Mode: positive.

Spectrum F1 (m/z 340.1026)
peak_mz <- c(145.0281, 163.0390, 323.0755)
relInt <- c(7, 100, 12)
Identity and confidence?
The ion is C15H18NO8+. (p = 0.99).
Peak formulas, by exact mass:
  163.0390 = C9H7O3+
  145.0281 = C9H5O2+

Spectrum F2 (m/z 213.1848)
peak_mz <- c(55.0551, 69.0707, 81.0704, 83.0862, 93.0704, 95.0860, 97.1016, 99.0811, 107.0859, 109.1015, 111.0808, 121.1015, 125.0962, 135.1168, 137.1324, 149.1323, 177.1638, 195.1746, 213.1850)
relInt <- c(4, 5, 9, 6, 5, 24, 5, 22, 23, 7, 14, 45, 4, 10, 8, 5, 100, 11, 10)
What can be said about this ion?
The ion is C13H25O2+. (p = 1.00).
Peak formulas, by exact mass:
  213.1850 = C13H25O2+ (precursor)
  195.1746 = C13H23O+ (loss of H2O)
  177.1638 = C13H21+ (loss of 2 H2O)
  149.1323 = C11H17+ (loss of C2H8O2)
  137.1324 = C10H17+ (loss of C3H8O2)
  135.1168 = C10H15+ (loss of C3H10O2)
  125.0962 = C8H13O+ (loss of C5H12O)
  111.0808 = C7H11O+
  109.1015 = C8H13+
  107.0859 = C8H11+
  99.0811 = C6H11O+
  97.1016 = C7H13+
  95.0860 = C7H11+
  93.0704 = C7H9+
  83.0862 = C6H11+
  81.0704 = C6H9+
  69.0707 = C5H9+

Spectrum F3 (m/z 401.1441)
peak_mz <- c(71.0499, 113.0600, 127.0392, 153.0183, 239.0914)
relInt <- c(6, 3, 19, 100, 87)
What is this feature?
C18H25O10+; most likely C18H24O10 as [M+H]+. No structure assigned. (p = 0.98).
Peak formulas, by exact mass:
  239.0914 = C12H15O5+
  153.0183 = C7H5O4+
  127.0392 = C6H7O3+
  71.0499 = C4H7O+

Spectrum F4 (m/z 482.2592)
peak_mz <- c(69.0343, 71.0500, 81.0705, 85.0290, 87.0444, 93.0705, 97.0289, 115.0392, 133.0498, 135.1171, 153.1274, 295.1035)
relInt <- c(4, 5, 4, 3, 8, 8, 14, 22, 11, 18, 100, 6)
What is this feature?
C21H40NO11+; most likely C21H36O11 as [M+NH4]+. No structure assigned. (p = 0.97).
Peak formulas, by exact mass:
  295.1035 = C11H19O9+
  153.1274 = C10H17O+
  135.1171 = C10H15+
  133.0498 = C5H9O4+
  115.0392 = C5H7O3+
  97.0289 = C5H5O2+
  93.0705 = C7H9+
  87.0444 = C4H7O2+
  81.0705 = C6H9+
  71.0500 = C4H7O+
  69.0343 = C4H5O+
Ranked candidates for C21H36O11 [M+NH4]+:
  0.13 C=CC1(C)CCC(C(C)(C)OC2OC(COC3OCC(O)(CO)C3O)C(O)C(O)C2O)O1
  0.04 CC1(C)C2CCC(O)(COC3OC(COC4OCC(O)(CO)C4O)C(O)C(O)C3O)C1C2
  0.04 CC1(C)OC2(C)CCC1CC2OC1OC(COC2OCC(O)(CO)C2O)C(O)C(O)C1O
  0.04 Linalool oxide D 3-[apiosyl-(1->6)-glucoside], C=CC1(C)CCC(OC2OC(COC3OCC(O)(CO)C3O)C(O)C(O)C2O)C(C)(C)O1
  0.75 not listed

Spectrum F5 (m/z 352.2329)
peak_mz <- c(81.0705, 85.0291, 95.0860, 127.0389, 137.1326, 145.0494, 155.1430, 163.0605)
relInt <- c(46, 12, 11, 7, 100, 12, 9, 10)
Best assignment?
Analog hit: 2-(hydroxymethyl)-6-[4-(hydroxymethyl)-1-propan-2-ylcyclohex-3-en-1-yl]oxyoxane-3,4,5-triol | CC(C)C1(OC2OC(CO)C(O)C(O)C2O)CC=C(CO)CC1 | [M+NH4]+ | delta +2.0157 | +H2. Ion C16H34NO7+, neutral C16H30O7. The link is tentative. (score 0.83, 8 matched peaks).
Peak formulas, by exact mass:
  163.0605 = C6H11O5+
  155.1430 = C10H19O+
  145.0494 = C6H9O4+
  137.1326 = C10H17+
  127.0389 = C6H7O3+
  95.0860 = C7H11+
  85.0291 = C4H5O2+
  81.0705 = C6H9+

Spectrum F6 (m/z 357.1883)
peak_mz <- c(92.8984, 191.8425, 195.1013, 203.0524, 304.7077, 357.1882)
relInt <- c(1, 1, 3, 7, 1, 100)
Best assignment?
C16H30NaO7+; most likely C16H30O7 as [M+Na]+. No structure assigned. This ion alone may not settle the call. (p = 0.92).
Peak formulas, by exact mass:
  357.1882 = C16H30NaO7+ (precursor)
  203.0524 = C6H12NaO6+
  195.1013 = C11H15O3+

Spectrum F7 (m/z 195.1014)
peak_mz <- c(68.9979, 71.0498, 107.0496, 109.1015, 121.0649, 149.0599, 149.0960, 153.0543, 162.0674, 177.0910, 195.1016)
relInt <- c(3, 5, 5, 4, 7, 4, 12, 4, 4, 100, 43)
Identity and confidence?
The ion is C11H15O3+. (p = 1.00).
Peak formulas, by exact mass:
  195.1016 = C11H15O3+ (precursor)
  177.0910 = C11H13O2+ (loss of H2O)
  153.0543 = C8H9O3+ (loss of C3H6)
  149.0960 = C10H13O+ (loss of CH2O2)
  121.0649 = C8H9O+ (loss of C3H6O2)
  107.0496 = C7H7O+ (loss of C4H8O2)
  71.0498 = C4H7O+

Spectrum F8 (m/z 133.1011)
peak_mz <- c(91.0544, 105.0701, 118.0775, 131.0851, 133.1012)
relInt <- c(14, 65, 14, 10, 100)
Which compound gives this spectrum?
The ion is C10H13+. (p = 1.00).
Peak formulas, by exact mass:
  133.1012 = C10H13+ (precursor)
  118.0775 = C9H10+•
  105.0701 = C8H9+ (loss of C2H4)
  91.0544 = C7H7+ (loss of C3H6)
